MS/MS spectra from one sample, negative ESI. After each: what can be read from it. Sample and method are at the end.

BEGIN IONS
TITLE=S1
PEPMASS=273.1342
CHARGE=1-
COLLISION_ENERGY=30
57.035 221 C3H5O-
59.014 999 C2H3O2-
87.009 536 C3H3O3-
140.901 220
169.088 240
172.101 197
174.032 200
213.077 899 C10H13O5- (C3H8O lost)
273.136 995 precursor
END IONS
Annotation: The ion is C13H21O6-. Observed at 5.2 min.

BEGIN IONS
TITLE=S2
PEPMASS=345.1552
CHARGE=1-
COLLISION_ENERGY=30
59.014 999 C2H3O2-
87.009 243 C3H3O3-
99.045 189 C5H7O2-
113.061 300 C6H9O2-
345.156 475 precursor
END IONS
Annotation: The ion is C16H25O8-. Observed at 5.2 min.

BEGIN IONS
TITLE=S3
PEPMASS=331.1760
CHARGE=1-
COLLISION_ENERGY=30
59.014 999 C2H3O2-
61.041 71
87.009 90 C3H3O3-
250.899 72
267.320 67
271.120 142
331.178 92 precursor
END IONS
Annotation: The ion is C16H27O7-. Observed at 5.2 min.

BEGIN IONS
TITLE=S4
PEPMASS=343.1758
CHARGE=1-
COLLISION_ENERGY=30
59.014 999 C2H3O2-
59.042 233
83.894 256
87.009 390 C3H3O3-
END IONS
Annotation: The ion is C17H27O7-. Observed at 5.2 min.

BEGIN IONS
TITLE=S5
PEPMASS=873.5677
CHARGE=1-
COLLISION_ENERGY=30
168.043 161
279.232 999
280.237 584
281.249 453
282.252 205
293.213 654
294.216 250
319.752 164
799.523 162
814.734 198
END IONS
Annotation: No annotation. Observed at 5.2 min.

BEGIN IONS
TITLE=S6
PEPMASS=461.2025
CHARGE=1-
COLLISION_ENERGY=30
57.035 285 C3H5O-
59.014 999 C2H3O2-
78.058 167
87.008 269 C3H3O3-
108.988 181
113.061 257 C6H9O2-
113.996 200 C4H2O4-•
139.048 183
142.967 234
179.210 163
281.250 262
END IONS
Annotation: The ion is C21H33O11-. Observed at 5.2 min.

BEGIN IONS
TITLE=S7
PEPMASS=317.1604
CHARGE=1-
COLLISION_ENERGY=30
57.035 306 C3H5O-
59.014 999 C2H3O2-
84.929 176
87.009 489 C3H3O3-
99.045 921 C5H7O2-
113.061 236 C6H9O2-
123.936 201
165.813 196
213.115 177
293.887 184
END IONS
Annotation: The ion is C15H25O7-. Observed at 5.2 min.

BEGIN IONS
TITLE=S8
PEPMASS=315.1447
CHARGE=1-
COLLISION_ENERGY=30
59.014 999 C2H3O2-
73.029 184 C3H5O2-
87.009 356 C3H3O3-
87.045 165 C4H7O2-
99.046 146 C5H7O2-
112.153 128
121.872 125
180.957 162
255.226 159
315.144 268 precursor
END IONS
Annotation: The ion is C15H23O7-. Observed at 5.2 min.

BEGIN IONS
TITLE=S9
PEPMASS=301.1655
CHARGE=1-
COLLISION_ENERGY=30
57.034 202 C3H5O-
59.014 999 C2H3O2-
63.928 170
87.009 370 C3H3O3-
301.167 429 precursor
END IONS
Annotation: The ion is C15H25O6-. Observed at 5.2 min.

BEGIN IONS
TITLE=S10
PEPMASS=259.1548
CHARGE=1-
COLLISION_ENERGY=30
59.014 373 C2H3O2-
87.009 999 C3H3O3-
99.044 116 C5H7O2-
111.081 161 C7H11O-
113.061 166 C6H9O2-
143.071 190 C7H11O3-
150.950 122
259.154 245 precursor
END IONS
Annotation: The ion is C13H23O5-. Observed at 5.2 min.

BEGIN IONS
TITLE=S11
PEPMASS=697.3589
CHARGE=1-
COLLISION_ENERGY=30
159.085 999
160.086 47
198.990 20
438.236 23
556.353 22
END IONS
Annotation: Unknown. Observed at 5.2 min.

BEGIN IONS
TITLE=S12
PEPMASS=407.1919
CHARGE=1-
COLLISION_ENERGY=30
59.014 661 C2H3O2-
87.009 999 C3H3O3-
88.881 414
113.061 640 C6H9O2-
END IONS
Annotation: The ion is C18H31O10-. Observed at 5.2 min.

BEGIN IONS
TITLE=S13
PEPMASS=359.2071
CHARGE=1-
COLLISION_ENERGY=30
59.014 999 C2H3O2-
87.009 155 C3H3O3-
113.061 139 C6H9O2-
265.307 130
END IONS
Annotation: The ion is C18H31O7-. Observed at 5.2 min.

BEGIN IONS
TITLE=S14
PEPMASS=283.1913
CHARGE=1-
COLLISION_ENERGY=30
57.035 407 C3H5O-
83.050 674 C5H7O-
99.045 655 C5H7O2-
176.910 319
210.815 349
239.201 545 C15H27O2- (CO2 lost)
242.765 317
283.192 999 precursor
END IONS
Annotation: The ion is C16H27O4-. Observed at 5.2 min.

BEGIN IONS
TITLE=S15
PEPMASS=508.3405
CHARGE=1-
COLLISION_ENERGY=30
61.988 97
69.029 80
107.083 84
120.150 96
165.793 95
196.038 142 C5H11NO5P-
311.295 999 C20H39O2-
365.938 91
373.889 79
493.136 101
508.341 201 precursor
END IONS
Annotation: [M-H]- of LPE 20:0, C25H52NO7P (rule-based lipid annotation). Observed at 5.2 min.

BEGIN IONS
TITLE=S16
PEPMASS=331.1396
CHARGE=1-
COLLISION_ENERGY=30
53.002 99
59.014 999 C2H3O2-
81.954 87
87.009 139 C3H3O3-
214.784 98
271.118 192 C13H19O6- (C2H4O2 lost)
END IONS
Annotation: The ion is C15H23O8-. Observed at 5.2 min.

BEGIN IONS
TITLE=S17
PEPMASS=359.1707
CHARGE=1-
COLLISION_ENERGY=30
59.014 999 C2H3O2-
87.009 193 C3H3O3-
92.126 112
346.251 102
END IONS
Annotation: The ion is C17H27O8-. Observed at 5.2 min.

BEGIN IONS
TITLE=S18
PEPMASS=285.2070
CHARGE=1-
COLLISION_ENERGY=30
59.014 962 C2H3O2-
87.009 330 C3H3O3-
121.029 647 C7H5O2-
193.915 350
267.197 492 C16H27O3- (H2O lost)
285.208 999 precursor
END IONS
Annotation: The ion is C16H29O4-. Observed at 5.2 min.

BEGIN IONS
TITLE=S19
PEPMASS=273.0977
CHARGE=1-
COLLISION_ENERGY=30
59.014 999 C2H3O2-
87.009 617 C3H3O3-
127.040 313 C6H7O3-
143.074 263
213.077 931 C10H13O5- (C2H4O2 lost)
223.272 218
273.099 719 precursor
END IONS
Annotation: The ion is C12H17O7-. Observed at 5.2 min.

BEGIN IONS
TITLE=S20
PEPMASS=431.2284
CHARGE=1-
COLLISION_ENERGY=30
57.034 284 C3H5O-
59.014 999 C2H3O2-
74.081 263
87.009 370 C3H3O3-
172.046 294
281.196 262 C13H29O6-
END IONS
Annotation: The ion is C21H35O9-. Observed at 5.2 min.

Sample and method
Acquired on: Thermo Orbitrap ID-X Tribrid
Preparation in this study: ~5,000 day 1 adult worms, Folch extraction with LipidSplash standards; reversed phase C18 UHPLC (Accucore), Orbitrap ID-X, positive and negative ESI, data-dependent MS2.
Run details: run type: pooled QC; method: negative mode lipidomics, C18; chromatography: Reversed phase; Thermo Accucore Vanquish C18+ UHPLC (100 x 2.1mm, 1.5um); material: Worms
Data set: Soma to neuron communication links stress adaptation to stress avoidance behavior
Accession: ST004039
